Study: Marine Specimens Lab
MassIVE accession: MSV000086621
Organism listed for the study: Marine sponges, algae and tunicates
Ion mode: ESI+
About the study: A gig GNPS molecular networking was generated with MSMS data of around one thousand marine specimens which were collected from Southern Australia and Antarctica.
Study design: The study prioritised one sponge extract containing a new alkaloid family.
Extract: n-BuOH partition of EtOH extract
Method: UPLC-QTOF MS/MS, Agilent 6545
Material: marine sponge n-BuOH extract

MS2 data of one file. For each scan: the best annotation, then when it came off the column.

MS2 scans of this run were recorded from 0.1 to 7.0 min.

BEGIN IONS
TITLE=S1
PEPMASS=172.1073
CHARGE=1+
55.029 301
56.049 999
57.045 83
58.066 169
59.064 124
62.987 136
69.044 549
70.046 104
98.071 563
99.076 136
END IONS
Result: C7H14N3O2+; most likely C7H13N3O2 as [M+H]+. No structure assigned. Confidence 0.97. Observed at 28 s.
Fragment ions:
  55.029 C2H3N2+
  56.049 C3H6N+
  57.045 C2H5N2+
  58.066 C3H8N+
  69.044 C3H5N2+
  98.071 C4H8N3+ loss of C3H6O2
Chance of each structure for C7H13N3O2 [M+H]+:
  13% CCOC(=O)CN1CCN=C1N (in silico)
  87% something else

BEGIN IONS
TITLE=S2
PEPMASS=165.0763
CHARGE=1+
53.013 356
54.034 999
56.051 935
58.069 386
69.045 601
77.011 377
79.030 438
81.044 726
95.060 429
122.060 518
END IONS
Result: C7H9N4O+; most likely C7H8N4O as [M+H]+. No structure assigned. Confidence 0.97. Observed at 16 s.
Fragment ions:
  53.013 C2HN2+
  54.034 C3H4N+
  56.051 C3H6N+
  69.045 C3H5N2+ loss of C4H4N2O
  79.030 C4H3N2+ loss of C3H6N2O
  81.044 C4H5N2+ loss of C3H4N2O
  95.060 C5H7N2+ loss of C2H2N2O
Chance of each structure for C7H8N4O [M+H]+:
  4% 8,9-dimethyl-1H-purin-6-one, Cc1nc2c(=O)[nH]cnc2n1C
  4% 7,9-dimethylpurin-9-ium-6-olate, Cn1c[n+](C)c2ncnc([O-])c21
  4% 3,7-dimethylpurin-2-one, Cn1cnc2c1cnc(=O)n2C
  88% something else

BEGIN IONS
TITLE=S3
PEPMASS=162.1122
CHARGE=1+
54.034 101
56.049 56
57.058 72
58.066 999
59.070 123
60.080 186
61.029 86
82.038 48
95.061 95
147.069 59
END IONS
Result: The ion is C7H16NO3+. Confidence 0.99. Observed at 17 s.
Fragment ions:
  54.034 C3H4N+
  56.049 C3H6N+
  58.066 C3H8N+
  60.080 C3H10N+
  61.029 C2H5O2+

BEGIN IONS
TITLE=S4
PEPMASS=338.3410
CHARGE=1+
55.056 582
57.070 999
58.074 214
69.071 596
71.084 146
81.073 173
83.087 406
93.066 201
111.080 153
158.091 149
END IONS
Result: The ion is C22H44NO+. Confidence 0.94. Observed at 272 s.
Fragment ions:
  57.070 C4H9+
  69.071 C5H9+
  71.084 C5H11+
  83.087 C6H11+
  111.080 C7H11O+

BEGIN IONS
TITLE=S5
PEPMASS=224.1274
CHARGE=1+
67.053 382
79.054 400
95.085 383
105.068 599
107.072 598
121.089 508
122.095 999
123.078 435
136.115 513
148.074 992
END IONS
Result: The ion is C12H18NO3+. Confidence 0.99. Observed at 131 s.
Fragment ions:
  67.053 C5H7+
  79.054 C6H7+
  95.085 C7H11+
  122.095 C8H12N+
  148.074 C9H10NO+ loss of C3H8O2

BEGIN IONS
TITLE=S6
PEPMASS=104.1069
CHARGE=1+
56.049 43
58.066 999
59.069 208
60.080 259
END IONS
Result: The ion is C5H14NO+. Likely class: Organonitrogen compounds. Confidence 1.00. Observed at 16 s.
Fragment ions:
  56.049 C3H6N+ loss of C2H8O
  58.066 C3H8N+ loss of C2H6O
  60.080 C3H10N+ loss of C2H4O

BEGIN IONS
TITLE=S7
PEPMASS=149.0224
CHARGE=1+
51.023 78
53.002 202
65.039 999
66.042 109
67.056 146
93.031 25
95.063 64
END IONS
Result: The ion is C8H5O3+. Confidence 1.00. Observed at 273 s.
Fragment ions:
  51.023 C4H3+ loss of C4H2O3
  53.002 C3HO+ loss of C5H4O2
  65.039 C5H5+ loss of C3O3

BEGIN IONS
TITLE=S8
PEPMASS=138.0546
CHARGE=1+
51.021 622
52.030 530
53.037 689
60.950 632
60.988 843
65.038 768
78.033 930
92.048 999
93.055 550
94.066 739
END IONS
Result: The ion is C7H8NO2+. Confidence 1.00. Observed at 18 s.
Fragment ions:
  53.037 C4H5+ loss of C3H3NO2
  65.038 C5H5+ loss of C2H3NO2
  78.033 C5H4N+ loss of C2H4O2
  92.048 C6H6N+ loss of CH2O2
  94.066 C6H8N+ loss of CO2

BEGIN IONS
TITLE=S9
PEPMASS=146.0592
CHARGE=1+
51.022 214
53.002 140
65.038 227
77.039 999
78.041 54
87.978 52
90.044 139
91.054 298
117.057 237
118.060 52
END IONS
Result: The ion is C9H8NO+. Confidence 1.00. Observed at 60 s.
Fragment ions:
  51.022 C4H3+ loss of C5H5NO
  53.002 C3HO+ loss of C6H7N
  65.038 C5H5+ loss of C4H3NO
  77.039 C6H5+ loss of C3H3NO
  91.054 C7H7+ loss of C2HNO

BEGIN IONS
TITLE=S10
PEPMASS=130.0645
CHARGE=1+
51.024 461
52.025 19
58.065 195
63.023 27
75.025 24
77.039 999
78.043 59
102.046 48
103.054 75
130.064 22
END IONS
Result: The ion is C9H8N+. Confidence 1.00. Observed at 75 s.
Fragment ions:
  51.024 C4H3+ loss of C5H5N
  77.039 C6H5+ loss of C3H3N
  103.054 C8H7+ loss of HCN
  130.064 C9H8N+ (precursor)

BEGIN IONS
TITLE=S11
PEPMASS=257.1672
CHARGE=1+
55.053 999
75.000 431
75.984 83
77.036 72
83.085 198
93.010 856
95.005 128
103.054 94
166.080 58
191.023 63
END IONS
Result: C13H25N2OS+; most likely C13H24N2OS as [M+H]+. No structure assigned. Confidence 0.91. Observed at 136 s.
Fragment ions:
  55.053 C4H7+
  75.984 CH2NOS+
  83.085 C6H11+
  103.054 C8H7+

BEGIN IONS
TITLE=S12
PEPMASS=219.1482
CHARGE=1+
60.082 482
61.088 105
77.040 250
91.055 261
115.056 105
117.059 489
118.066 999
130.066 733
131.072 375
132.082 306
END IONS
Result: The ion is C13H19N2O+. Confidence 1.00. Observed at 40 s.
Fragment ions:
  60.082 C3H10N+
  91.055 C7H7+
  118.066 C8H8N+
  130.066 C9H8N+ loss of C4H11NO
  132.082 C9H10N+ loss of C4H9NO

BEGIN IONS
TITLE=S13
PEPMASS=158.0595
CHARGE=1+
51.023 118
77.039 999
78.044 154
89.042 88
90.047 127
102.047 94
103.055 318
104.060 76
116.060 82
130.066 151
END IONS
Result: The ion is C10H8NO+. Confidence 0.97. Observed at 48 s.
Fragment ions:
  51.023 C4H3+
  77.039 C6H5+ loss of C4H3NO
  103.055 C8H7+ loss of C2HNO
  130.066 C9H8N+ loss of CO

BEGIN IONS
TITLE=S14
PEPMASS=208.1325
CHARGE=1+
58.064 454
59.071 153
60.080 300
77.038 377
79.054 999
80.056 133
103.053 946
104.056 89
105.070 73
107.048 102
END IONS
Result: Neutral formula C12H17NO2 ([M+H]+); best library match Phenylalanine betaine, SMILES C[N+](C)(C)C(Cc1ccccc1)C(=O)[O-]. Observed at 34 s.
Fragment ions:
  58.064 C3H8N+
  60.080 C3H10N+ protonated trimethylamine
  77.038 C6H5+ phenyl
  79.054 C6H7+ (*c1ccccc1)
  103.053 C8H7+
  107.048 C7H7O+

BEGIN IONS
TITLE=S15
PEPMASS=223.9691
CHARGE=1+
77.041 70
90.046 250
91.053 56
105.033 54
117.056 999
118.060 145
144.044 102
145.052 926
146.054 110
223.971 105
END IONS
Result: C9H7BrNO+; most likely C9H6BrNO as [M+H]+. No structure assigned. Confidence 0.95. Observed at 99 s.
Fragment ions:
  91.053 C7H7+
  105.033 C7H5O+
  144.044 C9H6NO+ loss of HBr
  223.971 C9H7BrNO+ (precursor)

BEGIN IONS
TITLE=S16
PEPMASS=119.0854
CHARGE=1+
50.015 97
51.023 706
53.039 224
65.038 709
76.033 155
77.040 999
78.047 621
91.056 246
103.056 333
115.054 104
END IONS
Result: The ion is C9H11+. Confidence 0.99. Observed at 167 s.
Fragment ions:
  51.023 C4H3+ loss of C5H8
  53.039 C4H5+ loss of C5H6
  65.038 C5H5+ loss of C4H6
  77.040 C6H5+ loss of C3H6
  103.056 C8H7+ loss of CH4

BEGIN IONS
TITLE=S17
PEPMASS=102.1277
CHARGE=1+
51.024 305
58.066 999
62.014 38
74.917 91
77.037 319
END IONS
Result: C6H16N+; most likely C6H15N as [M+H]+. No structure assigned. Confidence 0.92. Observed at 220 s.
Fragment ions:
  58.066 C3H8N+ loss of C3H8
Chance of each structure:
  40% Triethylamine, CCN(CC)CC as [M+H]+
  22% trimethyl(propyl)azanium, CCC[N+](C)(C)C as [M]+
  5% N,N-dimethylbutylamine, CCCCN(C)C as [M+H]+
  4% diethyl(dimethyl)azanium, CC[N+](C)(C)CC as [M]+
  29% something else

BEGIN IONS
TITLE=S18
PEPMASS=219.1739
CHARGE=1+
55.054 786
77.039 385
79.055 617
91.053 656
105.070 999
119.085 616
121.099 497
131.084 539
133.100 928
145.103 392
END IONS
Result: The ion is C15H23O+. Confidence 1.00. Observed at 128 s.
Fragment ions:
  55.054 C4H7+
  77.039 C6H5+
  79.055 C6H7+
  91.053 C7H7+
  105.070 C8H9+
  119.085 C9H11+
  133.100 C10H13+ loss of C5H10O

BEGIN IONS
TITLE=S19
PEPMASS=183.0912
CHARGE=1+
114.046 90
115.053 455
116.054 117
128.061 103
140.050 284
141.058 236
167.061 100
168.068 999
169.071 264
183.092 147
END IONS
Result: C12H11N2+; most likely C12H10N2 as [M+H]+. No structure assigned. Confidence 0.99. Observed at 60 s.
Fragment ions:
  115.053 C9H7+ loss of C3H4N2
  140.050 C10H6N+ loss of C2H5N
  167.061 C11H7N2+ loss of CH4
  183.092 C12H11N2+ (precursor)
Chance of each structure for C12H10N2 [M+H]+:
  32% Harman, Cc1nccc2c1[nH]c1ccccc12
  68% something else

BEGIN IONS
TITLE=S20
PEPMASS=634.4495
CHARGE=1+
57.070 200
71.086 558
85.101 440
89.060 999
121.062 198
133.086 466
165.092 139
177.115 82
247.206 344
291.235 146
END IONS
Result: Tentative: Nonoxynol-9 (C33H60O10, [M+NH4]+), CCCCCCCCCc1ccc(OCCOCCOCCOCCOCCOCCOCCOCCOCCO)cc1, or a close isomer. Observed at 207 s.
Fragment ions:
  57.070 C4H9+
  71.086 C5H11+
  85.101 C6H13+
  89.060 C4H9O2+
  133.086 C6H13O3+
  165.092 C10H13O2+
  247.206 C17H27O+

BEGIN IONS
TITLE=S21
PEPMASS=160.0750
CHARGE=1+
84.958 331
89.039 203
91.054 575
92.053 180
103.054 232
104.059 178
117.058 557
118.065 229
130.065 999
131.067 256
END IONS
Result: C10H10NO+; most likely C10H9NO as [M+H]+. No structure assigned. Likely class: Indoles and derivatives. Confidence 0.94. Observed at 44 s.
Fragment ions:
  89.039 C7H5+ loss of C3H5NO
  91.054 C7H7+ loss of C3H3NO
  103.054 C8H7+ loss of C2H3NO
  118.065 C8H8N+ loss of C2H2O
  130.065 C9H8N+ loss of CH2O
Chance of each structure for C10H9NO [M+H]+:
  16% Indole-3-acetaldehyde, O=CCc1c[nH]c2ccccc12
  84% something else
